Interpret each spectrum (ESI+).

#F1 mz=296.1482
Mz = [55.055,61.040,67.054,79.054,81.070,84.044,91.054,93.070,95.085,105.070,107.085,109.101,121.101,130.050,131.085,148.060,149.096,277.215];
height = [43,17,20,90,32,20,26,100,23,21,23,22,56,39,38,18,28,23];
Ion C15H22NO5+, likely [M+H]+ of C15H21NO5; structure open. Retention 4.1 min.
Peak formulas, by exact mass: m/z 55.055 C4H7+; m/z 67.054 C5H7+; m/z 79.054 C6H7+; m/z 81.070 C6H9+; m/z 84.044 C4H6NO+; m/z 91.054 C7H7+; m/z 93.070 C7H9+; m/z 95.085 C7H11+; m/z 105.070 C8H9+; m/z 107.085 C8H11+; m/z 109.101 C8H13+; m/z 121.101 C9H13+; m/z 130.050 C5H8NO3+; m/z 131.085 C10H11+; m/z 148.060 C5H10NO4+; m/z 149.096 C10H13O+

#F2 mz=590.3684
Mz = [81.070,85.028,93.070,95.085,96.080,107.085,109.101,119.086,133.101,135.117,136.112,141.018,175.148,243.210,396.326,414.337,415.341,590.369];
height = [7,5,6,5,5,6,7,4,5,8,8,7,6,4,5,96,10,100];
Ion C33H52NO8+, likely [M+H]+ of C33H51NO8; structure open. Likely class: Steroids and steroid derivatives. Retention 4.1 min.
Peak formulas, by exact mass: m/z 81.070 C6H9+; m/z 85.028 C4H5O2+; m/z 93.070 C7H9+; m/z 95.085 C7H11+; m/z 96.080 C6H10N+; m/z 107.085 C8H11+; m/z 109.101 C8H13+; m/z 119.086 C9H11+; m/z 133.101 C10H13+; m/z 135.117 C10H15+; m/z 136.112 C9H14N+; m/z 141.018 C6H5O4+; m/z 175.148 C13H19+; m/z 243.210 C18H27+; m/z 396.326 C27H42NO+; m/z 414.337 C27H44NO2+; m/z 590.369 precursor

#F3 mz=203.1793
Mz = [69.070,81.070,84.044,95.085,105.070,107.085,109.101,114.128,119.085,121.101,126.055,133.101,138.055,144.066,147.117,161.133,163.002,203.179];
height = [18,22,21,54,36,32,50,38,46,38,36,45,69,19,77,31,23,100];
Ion formula C15H23+; adduct and structure open. Retention 4.1 min.
Peak formulas, by exact mass: m/z 69.070 C5H9+; m/z 81.070 C6H9+; m/z 95.085 C7H11+; m/z 105.070 C8H9+; m/z 107.085 C8H11+; m/z 109.101 C8H13+; m/z 119.085 C9H11+; m/z 121.101 C9H13+; m/z 133.101 C10H13+; m/z 147.117 C11H15+; m/z 161.133 C12H17+; m/z 203.179 precursor

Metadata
Organism: Homo sapiens
MS platform: Q Exactive
Preparation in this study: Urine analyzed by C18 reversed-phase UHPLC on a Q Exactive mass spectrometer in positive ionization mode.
Run details: method: C18 RP-UHPLC positive mode, Q Exactive; clinical group: healthy; material: urine
Title: SEED Grants - - Urine
Keywords: GNPS, Urine, SEED Grants, Metabolomics
Repository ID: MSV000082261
